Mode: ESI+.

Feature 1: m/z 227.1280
very strong [50-100%]:
121.1014 [C9H13+ (loss of C3H6O4)]
strong [15-50%]:
191.1066 [C12H15O2+ (loss of 2 H2O)], 163.1117 [C11H15O+ (loss of CH2O2 + H2O)]
medium [4-15%]:
227.1275 [C12H19O4+ (precursor)], 209.1171 [C12H17O3+ (loss of H2O)], 181.1222 [C11H17O2+ (loss of CH2O2)], 149.0961 [C10H13O+ (loss of C2H6O3)], 145.1012 [C11H13+ (loss of CH6O4)], 135.1169 [C10H15+ (loss of C2H4O4)], 119.0858 [C9H11+ (loss of C3H8O4)]
weak [0-4%]:
167.1067, 131.0855, 93.0704
Assignment: The ion is C12H19O4+. (p = 1.00). It comes off at 223 s.

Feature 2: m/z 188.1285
very strong [50-100%]:
86.0971 [C5H12N+ (loss of C4H6O3)]
strong [15-50%]:
142.1229 [C8H16NO+ (loss of CH2O2)], 132.1022 [C6H14NO2+ (loss of C3H4O)]
Assignment: The ion is C9H18NO3+. Class: Carboxylic acids and derivatives. (p = 1.00). It comes off at 230 s.

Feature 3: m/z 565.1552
very strong [50-100%]:
511.1243 [C26H23O11+ (loss of 3 H2O)], 481.1135 [C25H21O10+ (loss of CH8O4)], 427.1030 [C22H19O9+ (loss of C4H10O5)], 409.0923, 391.0815, 379.0817, 349.0711, 325.0709 [C18H13O6+], 295.0605 [C17H11O5+]
strong [15-50%]:
529.1346 [C26H25O12+ (loss of 2 H2O)], 499.1241 [C25H23O11+ (loss of CH6O3)], 433.0922 [C24H17O8+ (loss of C2H12O6)], 337.0709 [C19H13O6+], 307.0603 [C18H11O5+]
Assignment: [M+H]+, C26H28O14, O=c1cc(-c2ccc(O)cc2)oc2c(C3OC(CO)C(O)C(O)C3O)c(O)c(C3OCC(O)C(O)C3O)c(O)c12, Isoschaftoside [level 2] Ambiguous: Schaftoside (O=c1cc(-c2ccc(O)cc2)oc2c(C3OCC(O)C(O)C3O)c(O)c(C3OC(CO)C(O)C(O)C3O)c(O)c12) fits too. Belongs to Flavonoids. It comes off at 232 s.

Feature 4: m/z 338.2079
very strong [50-100%]:
320.1971 [C17H26N3O3+ (loss of H2O)]
strong [15-50%]:
338.2063 [C17H28N3O4+ (precursor)], 175.1232 [C11H15N2+ (loss of C6H13NO4)]
medium [4-15%]:
274.1917 [C16H24N3O+ (loss of CH2O2 + H2O)], 193.1339 [C11H17N2O+ (loss of C6H11NO3)], 177.1389 [C11H17N2+ (loss of C6H11NO4)], 161.1074 [C10H13N2+ (loss of C7H15NO4)], 107.0609 [C6H7N2+], 84.0815 [C5H10N+]
weak [0-4%]:
181.0973, 176.1308, 163.0867, 116.0709
Assignment: C17H28N3O4+; most likely C17H27N3O4 as [M+H]+. No structure assigned. Class: Carboxylic acids and derivatives. (p = 0.85). It comes off at 233 s.

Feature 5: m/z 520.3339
very strong [50-100%]:
133.0862 [C6H13O3+ from *CCOCCOCCO], 89.0604 [C4H9O2+ from *CCOCCO]
strong [15-50%]:
177.1124 [C8H17O4+ from *CCOCCOCCOCCO]
medium [4-15%]:
503.3066 [C22H47O12+ (loss of NH3)], 87.0448 [C4H7O2+]
weak [0-4%]:
221.1387 [C10H21O5+ from *CCOCCOCCOCCOCCO], 131.0706 [C6H11O3+]
Assignment: Level 2: undecaethylene glycol | C22H46O12 | [M+NH4]+ | OCCOCCOCCOCCOCCOCCOCCOCCOCCOCCOCCO No standard was run, so an isomer is possible. (Organic oxygen compounds > Organooxygen compounds). It comes off at 234 s.

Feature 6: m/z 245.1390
very strong [50-100%]:
245.1388 [C12H21O5+ (precursor)], 121.1015 [C9H13+ (loss of C3H8O5)]
strong [15-50%]:
227.1279 [C12H19O4+ (loss of H2O)], 181.1224 [C11H17O2+ (loss of CH2O2 + H2O)], 163.1118 [C11H15O+ (loss of CH6O4)], 145.1013 [C11H13+ (loss of CH8O5)], 139.1119 [C9H15O+ (loss of C3H6O4)], 135.1170 [C10H15+ (loss of C2H6O5)], 93.0705 [C7H9+ (loss of C5H12O5)], 79.0549 [C6H7+ (loss of C6H14O5)]
medium [4-15%]:
119.0859 [C9H11+ (loss of C3H10O5)], 111.1172 [C8H15+ (loss of C4H6O5)], 95.0861 [C7H11+ (loss of C5H10O5)], 81.0705 [C6H9+ (loss of C6H12O5)]
Assignment: C12H21O5+; most likely C12H20O5 as [M+H]+. No structure assigned. (p = 0.93). It comes off at 238 s.
Structure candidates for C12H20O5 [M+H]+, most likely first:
- Pandangolide 1a, CC1CCCCCC(O)C(=O)C(O)CC(=O)O1, p=0.06
- 6-[5-(carboxymethyl)oxolan-2-yl]hexanoic acid, O=C(O)CCCCCC1CCC(CC(=O)O)O1, p=0.05
- O=C(O)CCCCCCCC1OC(=O)CC1O, p=0.03
- other, p=0.86

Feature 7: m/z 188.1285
very strong [50-100%]:
86.0971 [C5H12N+ (loss of C4H6O3)]
strong [15-50%]:
132.1021 [C6H14NO2+ (loss of C3H4O)]
medium [4-15%]:
142.1228 [C8H16NO+ (loss of CH2O2)]
weak [0-4%]:
146.0602
Assignment: C9H18NO3+; most likely C9H17NO3 as [M+H]+. No structure assigned. Class: Carboxylic acids and derivatives. (p = 0.98). It comes off at 239 s.
Structure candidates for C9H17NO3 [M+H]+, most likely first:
- 4-methyl-2-(propanoylamino)pentanoic acid, CCC(=O)NC(CC(C)C)C(=O)O, p=0.22
- other, p=0.78

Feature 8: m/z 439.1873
very strong [50-100%]:
439.1866 [C24H27N2O6+ (precursor)], 422.1603 [C24H24NO6+ (loss of NH3)], 323.0917 [C19H15O5+ (loss of C5H12N2O)], 201.0548 [C12H9O3+]
strong [15-50%]:
304.2021, 291.0656 [C18H11O4+ (loss of C6H16N2O2)], 256.0607 [C14H10NO4+ (loss of C10H17NO2)]
medium [4-15%]:
394.1637 [C23H24NO5+ (loss of CH3NO)], 298.1076 [C17H16NO4+ (loss of C7H11NO2)], 265.0864 [C17H13O3+ (loss of C7H14N2O3)], 213.1236 [C10H17N2O3+], 116.0710 [C5H10NO2+], 86.0971 [C5H12N+], 84.0815 [C5H10N+]
Assignment: The ion is C24H27N2O6+. (p = 0.97). It comes off at 245 s.

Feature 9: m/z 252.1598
very strong [50-100%]:
252.1594 [C14H22NO3+ (precursor)], 234.1489 [C14H20NO2+ (loss of H2O)], 206.1541 [C13H20NO+ (loss of CH2O2)]
weak [0-4%]:
149.0836
Assignment: C14H22NO3+; most likely C14H21NO3 as [M+H]+. No structure assigned. (p = 0.93). It comes off at 250 s.
Structure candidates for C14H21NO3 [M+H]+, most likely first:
- CC(C)CC(NCCc1ccc(O)cc1)C(=O)O, p=0.10
- 8-(5-hydroxy-6-methyl-2-pyridinyl)octanoic acid, Cc1nc(CCCCCCCC(=O)O)ccc1O, p=0.06
- 2-[(2-hydroxy-2-phenylethyl)amino]-4-methylpentanoic acid, CC(C)CC(NCC(O)c1ccccc1)C(=O)O, p=0.05
- other, p=0.79

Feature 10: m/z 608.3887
very strong [50-100%]:
133.0863 [C6H13O3+], 89.0604 [C4H9O2+]
strong [15-50%]:
177.1125 [C8H17O4+]
medium [4-15%]:
591.3601 [C26H55O14+ (loss of NH3)], 131.0707 [C6H11O3+], 87.0447 [C4H7O2+], 86.0971
weak [0-4%]:
246.1894, 245.1865, 221.1392, 175.0970, 116.0709, 110.0715, 84.0815
Assignment: The ion is C26H58NO14+. Class: Organooxygen compounds. (p = 0.99). It comes off at 252 s.

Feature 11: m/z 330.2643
very strong [50-100%]:
330.2639 [C18H36NO4+ (precursor)]
strong [15-50%]:
312.2534 [C18H34NO3+ (loss of H2O)], 294.2429 [C18H32NO2+ (loss of 2 H2O)]
medium [4-15%]:
155.1431 [C10H19O+ (loss of C8H17NO3)]
weak [0-4%]:
276.2323 [C18H30NO+ (loss of 3 H2O)], 268.2271 [C16H30NO2+ (loss of C2H6O2)], 158.1177 [C8H16NO2+ (loss of C10H20O2)], 140.1071 [C8H14NO+ (loss of C10H22O3)], 137.1327 [C10H17+ (loss of C8H19NO4)], 130.1228 [C7H16NO+], 97.1017 [C7H13+], 95.0861 [C7H11+], 86.0970 [C5H12N+], 81.0705 [C6H9+]
Assignment: C18H36NO4+; most likely C18H35NO4 as [M+H]+. No structure assigned. (p = 0.85). It comes off at 259 s.

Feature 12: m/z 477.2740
very strong [50-100%]:
263.1393 [C14H19N2O3+], 215.1393 [C10H19N2O3+], 187.1444 [C9H19N2O2+], 120.0812 [C8H10N+], 116.0711 [C5H10NO2+]
medium [4-15%]:
477.2672 [C24H37N4O6+ (precursor)], 362.2083 [C19H28N3O4+ (loss of C5H9NO2)], 142.1232 [C8H16NO+], 101.0715 [C4H9N2O+], 86.0970 [C5H12N+], 84.0815 [C5H10N+]
weak [0-4%]:
317.1858, 143.1182, 130.0866
Assignment: C24H37N4O6+; most likely C24H36N4O6 as [M+H]+. No structure assigned. Class: Polypeptides. (p = 0.96). It comes off at 262 s.
Structure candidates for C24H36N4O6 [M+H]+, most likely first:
- CCC(C)C(NC(=O)C(N)C(C)O)C(=O)NC(Cc1ccccc1)C(=O)N1CCCC1C(=O)O (in silico), p=0.13
- CC(C)CC(NC(=O)C(N)C(C)O)C(=O)NC(Cc1ccccc1)C(=O)N1CCCC1C(=O)O (in silico), p=0.08
- other, p=0.79

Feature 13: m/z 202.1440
very strong [50-100%]:
118.0866 [C5H12NO2+ (loss of C5H8O)]
strong [15-50%]:
86.0971 [C5H12N+ (loss of C5H8O3)], 85.0655 [C5H9O+ (loss of C5H11NO2)]
medium [4-15%]:
156.1385 [C9H18NO+ (loss of CH2O2)]
weak [0-4%]:
132.1021
Assignment: C10H20NO3+; most likely C10H19NO3 as [M+H]+. No structure assigned. Class: Carboxylic acids and derivatives. (p = 0.98). It comes off at 269 s.

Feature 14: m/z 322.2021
very strong [50-100%]:
322.2017 [C18H28NO4+ (precursor)]
strong [15-50%]:
276.1960 [C17H26NO2+ (loss of CH2O2)]
medium [4-15%]:
304.1909 [C18H26NO3+ (loss of H2O)], 286.1269, 193.1786, 84.0815 [C5H10N+]
weak [0-4%]:
277.2357, 259.1161, 258.1857 [C17H24NO+ (loss of CH2O2 + H2O)], 192.1749 [C13H22N+ (loss of C5H6O4)], 146.0606 [C9H8NO+ (loss of C9H20O3)], 134.0965 [C9H12N+ (loss of C9H16O4)], 130.0867 [C6H12NO2+ (loss of C12H16O2)], 86.0971 [C5H12N+]
Assignment: C18H28NO4+; most likely C18H27NO4 as [M+H]+. No structure assigned. (p = 0.83). It comes off at 271 s.
Structure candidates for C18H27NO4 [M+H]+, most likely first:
- CC(C)(C)c1ccc(CCCNC(CCC(=O)O)C(=O)O)cc1, p=0.16
- other, p=0.84

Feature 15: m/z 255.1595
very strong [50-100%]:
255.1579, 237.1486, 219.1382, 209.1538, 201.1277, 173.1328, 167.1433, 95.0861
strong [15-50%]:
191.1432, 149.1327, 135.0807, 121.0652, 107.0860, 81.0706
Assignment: Unknown. It comes off at 274 s.

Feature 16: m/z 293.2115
very strong [50-100%]:
293.2108 [C18H29O3+ (precursor)], 275.2007 [C18H27O2+ (loss of H2O)], 222.1572, 137.0459, 100.0479, 99.0446 [C5H7O2+ (loss of C13H22O)], 81.0705 [C6H9+]
strong [15-50%]:
240.1678, 134.0966, 133.1014 [C10H13+ (loss of C8H16O3)], 117.0550 [C5H9O3+ (loss of C13H20)], 107.0860 [C8H11+ (loss of C10H18O3)], 95.0861 [C7H11+ (loss of C11H18O3)], 93.0705 [C7H9+]
Assignment: Level 4: C18H29O3+. It comes off at 283 s.

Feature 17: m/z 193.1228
very strong [50-100%]:
193.1224 [C12H17O2+ (precursor)], 175.1118 [C12H15O+ (loss of H2O)], 157.1013 [C12H13+ (loss of 2 H2O)], 147.1169 [C11H15+ (loss of CH2O2)]
strong [15-50%]:
149.0962 [C10H13O+ (loss of C2H4O)], 133.1013 [C10H13+ (loss of C2H4O2)], 119.0858 [C9H11+ (loss of C3H6O2)], 109.0652 [C7H9O+ (loss of C5H8O)], 105.0703 [C8H9+ (loss of C4H8O2)], 97.0653 [C6H9O+ (loss of C6H8O)], 91.0548 [C7H7+ (loss of C5H10O2)], 81.0705 [C6H9+ (loss of C6H8O2)]
medium [4-15%]:
129.0701 [C10H9+ (loss of C2H8O2)], 93.0704 [C7H9+ (loss of C5H8O2)]
Assignment: The ion is C12H17O2+. Possibly formed in the source. (p = 1.00). It comes off at 284 s.

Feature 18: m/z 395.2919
very strong [50-100%]:
377.2803 [C22H37N2O3+ (loss of H2O)]
strong [15-50%]:
395.2910 [C22H39N2O4+ (precursor)], 359.2696 [C22H35N2O2+ (loss of 2 H2O)], 342.2432 [C22H32NO2+ (loss of 2 H2O + NH3)]
medium [4-15%]:
360.2534 [C22H34NO3+ (loss of H2O + NH3)], 271.1693, 253.1590, 243.1745, 225.1640, 215.1069 [C14H15O2+ (loss of C8H24N2O2)], 184.0430, 147.0807 [C10H11O+], 121.1016 [C9H13+], 81.0706 [C6H9+]
Assignment: C22H39N2O4+; most likely C22H38N2O4 as [M+H]+. No structure assigned. (p = 0.91). It comes off at 288 s.

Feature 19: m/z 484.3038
very strong [50-100%]:
484.3036 [C24H42N3O7+ (precursor)]
strong [15-50%]:
156.0770 [C6H10N3O2+], 110.0718 [C5H8N3+]
medium [4-15%]:
466.2878, 438.2972 [C23H40N3O5+ (loss of CH2O2)], 293.2116 [C18H29O3+ (loss of C6H13N3O4)], 180.1023 [C10H14NO2+], 116.0712 [C5H10NO2+]
weak [0-4%]:
384.2154, 181.1063, 95.0611 [C5H7N2+], 86.0972 [C5H12N+], 84.0816 [C5H10N+], 83.0611 [C4H7N2+]
Assignment: Formula only (level 4): C24H41N3O7, [M+H]+. It comes off at 289 s.

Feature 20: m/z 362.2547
very strong [50-100%]:
309.2061 [C18H29O4+ (loss of 2 H2O + NH3)], 291.1956 [C18H27O3+ (loss of H9NO3)], 173.1175 [C9H17O3+ (loss of C9H19NO3)], 137.0963 [C9H13O+]
strong [15-50%]:
273.1851 [C18H25O2+ (loss of H11NO4)], 211.1329, 165.1276 [C11H17O+ (loss of C7H19NO5)], 147.1170 [C11H15+], 125.0964 [C8H13O+], 121.1015 [C9H13+], 109.1016 [C8H13+], 107.0860 [C8H11+], 95.0497 [C6H7O+], 81.0705 [C6H9+]
Assignment: The ion is C18H36NO6+. (p = 1.00). It comes off at 290 s.

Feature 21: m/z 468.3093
very strong [50-100%]:
156.0770 [C6H10N3O2+], 110.0718 [C5H8N3+]
strong [15-50%]:
468.3042 [C24H42N3O6+ (precursor)]
medium [4-15%]:
450.2987 [C24H40N3O5+ (loss of H2O)]
weak [0-4%]:
432.2854, 278.1866, 95.0610, 83.0611
Assignment: C24H42N3O6+; most likely C24H41N3O6 as [M+H]+. No structure assigned. Class: Carboxylic acids and derivatives. (p = 0.96). It comes off at 290 s.

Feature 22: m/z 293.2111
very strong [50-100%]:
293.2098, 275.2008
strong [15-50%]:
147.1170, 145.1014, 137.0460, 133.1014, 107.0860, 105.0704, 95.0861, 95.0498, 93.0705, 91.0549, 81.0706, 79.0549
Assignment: Not annotated. It comes off at 292 s.

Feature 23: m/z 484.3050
very strong [50-100%]:
484.3029 [C24H42N3O7+ (precursor)]
strong [15-50%]:
438.2965 [C23H40N3O5+ (loss of CH2O2)], 156.0770 [C6H10N3O2+], 110.0718 [C5H8N3+]
medium [4-15%]:
466.2894
weak [0-4%]:
420.2855, 293.2108, 116.0709, 112.0873 [C5H10N3+], 95.0610 [C5H7N2+], 93.0453 [C5H5N2+], 86.0970, 84.0814, 83.0612 [C4H7N2+]
Assignment: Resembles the [M+H]+ spectrum of a known compound (CCCCCCCCCCCC(=O)NC(Cc1c[nH]cn1)C(=O)O, m/z 338.2438); the precursor differs by +C6H10O4. Formula C24H41N3O7, [M+H]+. The scaffold is a hypothesis. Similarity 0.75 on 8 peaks. It comes off at 296 s.

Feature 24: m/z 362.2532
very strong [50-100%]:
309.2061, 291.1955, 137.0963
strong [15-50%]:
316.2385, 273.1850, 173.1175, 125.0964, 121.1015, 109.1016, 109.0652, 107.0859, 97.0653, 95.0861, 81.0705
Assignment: Unknown. It comes off at 297 s.

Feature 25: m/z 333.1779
very strong [50-100%]:
333.1782 [C16H26N2NaO4+ (precursor)], 236.1258 [C11H19NNaO3+ (loss of C5H7NO)]
medium [4-15%]:
255.1128, 220.0582 [C9H11NNaO4+ (loss of C7H15N)], 218.1153 [C11H17NNaO2+ (loss of C5H9NO2)]
weak [0-4%]:
301.1184, 202.0477, 138.0526
Assignment: C16H26N2NaO4+; most likely C16H26N2O4 as [M+Na]+. No structure assigned. Class: Carboxylic acids and derivatives. (p = 0.99). It comes off at 298 s.
Structure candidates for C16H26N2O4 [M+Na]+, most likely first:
- O=C(CCC(=O)N1CCCC1C(=O)O)NC1CCCCCC1, p=0.17
- other, p=0.83

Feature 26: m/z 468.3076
very strong [50-100%]:
156.0769 [C6H10N3O2+], 110.0717 [C5H8N3+]
strong [15-50%]:
468.3072 [C24H42N3O6+ (precursor)]
medium [4-15%]:
450.2970 [C24H40N3O5+ (loss of H2O)], 95.0609 [C5H7N2+]
weak [0-4%]:
404.2913, 350.2076, 278.1865, 83.0610
Assignment: C24H42N3O6+; most likely C24H41N3O6 as [M+H]+. No structure assigned. Class: Carboxylic acids and derivatives. (p = 0.97). It comes off at 300 s.

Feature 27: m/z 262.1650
very strong [50-100%]:
227.1278 [C12H19O4+ (loss of H2O + NH3)], 191.1067 [C12H15O2+ (loss of H9NO3)]
strong [15-50%]:
209.1173 [C12H17O3+ (loss of 2 H2O + NH3)], 181.1223 [C11H17O2+ (loss of CH7NO3)], 163.1118 [C11H15O+ (loss of CH9NO4)], 111.0444 [C6H7O2+ (loss of C6H17NO3)]
medium [4-15%]:
173.0962 [C12H13O+ (loss of H11NO4)], 153.1274 [C10H17O+ (loss of C2H7NO4)], 147.1169 [C11H15+ (loss of CH9NO5)], 145.1013 [C11H13+ (loss of CH11NO5)], 135.1169 [C10H15+ (loss of C2H9NO5)], 121.1015 [C9H13+ (loss of C3H11NO5)], 111.0808 [C7H11O+ (loss of C5H13NO4)], 109.1016 [C8H13+ (loss of C4H11NO5)]
Assignment: C12H24NO5+; most likely C12H20O5 as [M+NH4]+. No structure assigned. (p = 0.99). It comes off at 301 s.
Structure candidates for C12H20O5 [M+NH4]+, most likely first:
- 4-Oxododecanedioic acid, O=C(O)CCCCCCCC(=O)CCC(=O)O, p=0.30
- 6-Oxododecanedioic acid, O=C(O)CCCCCC(=O)CCCCC(=O)O, p=0.04
- other, p=0.66

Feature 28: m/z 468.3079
very strong [50-100%]:
156.0769 [C6H10N3O2+], 110.0717 [C5H8N3+]
strong [15-50%]:
468.3074 [C24H42N3O6+ (precursor)]
weak [0-4%]:
450.2969, 95.0609, 83.0610
Assignment: The ion is C24H42N3O6+. Class: Carboxylic acids and derivatives. (p = 1.00). It comes off at 307 s.

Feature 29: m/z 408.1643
very strong [50-100%]:
355.1179 [C20H19O6+ (loss of 2 H2O + NH3)], 313.1072 [C18H17O5+ (loss of C2H9NO3)]
medium [4-15%]:
373.1284 [C20H21O7+ (loss of H2O + NH3)], 281.0810 [C17H13O4+ (loss of C3H13NO4)], 271.0966 [C16H15O4+ (loss of C4H11NO4)]
weak [0-4%]:
298.0839, 283.0969
Assignment: C20H26NO8+; most likely C20H22O8 as [M+NH4]+. No structure assigned. (p = 0.98). It comes off at 308 s.
Structure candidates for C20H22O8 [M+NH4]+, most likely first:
- COc1cc(CCC(=O)O)cc(-c2cc(CCC(=O)O)cc(OC)c2O)c1O, p=0.19
- other, p=0.81

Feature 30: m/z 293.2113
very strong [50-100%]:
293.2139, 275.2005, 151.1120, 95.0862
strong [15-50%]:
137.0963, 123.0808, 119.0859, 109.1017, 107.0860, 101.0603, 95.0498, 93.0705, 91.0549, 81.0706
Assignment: Not annotated. It comes off at 309 s.

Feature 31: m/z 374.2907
very strong [50-100%]:
374.2902 [C20H40NO5+ (precursor)], 356.2798 [C20H38NO4+ (loss of H2O)], 338.2690 [C20H36NO3+ (loss of 2 H2O)], 320.2585 [C20H34NO2+ (loss of 3 H2O)]
strong [15-50%]:
333.0629, 275.1642, 229.1588
medium [4-15%]:
303.2319 [C20H31O2+ (loss of H9NO3)], 302.2480 [C20H32NO+ (loss of H8O4)], 121.1015 [C9H13+], 109.1016 [C8H13+], 95.0861 [C7H11+], 93.0704 [C7H9+], 81.0705 [C6H9+]
Assignment: C20H40NO5+; most likely C20H39NO5 as [M+H]+. No structure assigned. (p = 0.83). It comes off at 309 s.

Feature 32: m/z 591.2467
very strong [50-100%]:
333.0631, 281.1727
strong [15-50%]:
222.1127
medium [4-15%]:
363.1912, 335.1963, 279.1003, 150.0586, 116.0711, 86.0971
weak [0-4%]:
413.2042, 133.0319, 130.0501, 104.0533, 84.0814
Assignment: No annotation. It comes off at 309 s.

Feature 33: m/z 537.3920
very strong [50-100%]:
537.3918 [C30H53N2O6+ (precursor)], 84.0814 [C5H10N+]
strong [15-50%]:
519.3800 [C30H51N2O5+ (loss of H2O)], 501.3690 [C30H49N2O4+ (loss of 2 H2O)], 147.1129 [C6H15N2O2+], 130.0865 [C6H12NO2+], 129.1025 [C6H13N2O+]
medium [4-15%]:
483.3585 [C30H47N2O3+ (loss of 3 H2O)], 337.2526
weak [0-4%]:
447.3235, 388.2848 [C24H38NO3+ (loss of C6H15NO3)], 319.2425, 161.1325 [C12H17+], 159.1169
Assignment: C30H53N2O6+; most likely C30H52N2O6 as [M+H]+. No structure assigned. Class: Steroids and steroid derivatives. (p = 0.96). It comes off at 310 s.
Structure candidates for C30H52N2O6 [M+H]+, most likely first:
- Lys-bMCA, CC(CCC(=O)NC(CCCCN)C(=O)O)C1CCC2C3C(O)C(O)C4CC(O)CCC4(C)C3CCC12C (in silico), p=0.07
- Lys-CA, CC(CCC(=O)NC(CCCCN)C(=O)O)C1CCC2C3C(O)CC4CC(O)CCC4(C)C3CC(O)C12C, p=0.05
- other, p=0.88

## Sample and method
Sample origin: Mus musculus
Instrument: Q Exactive
Study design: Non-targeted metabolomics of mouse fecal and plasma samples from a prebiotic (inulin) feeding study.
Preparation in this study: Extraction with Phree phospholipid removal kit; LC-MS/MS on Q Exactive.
Material: feces
Extract: Phree phospholipid removal kit
Treatment: inulin prebiotic
Title: Plasma and Fecal Samples
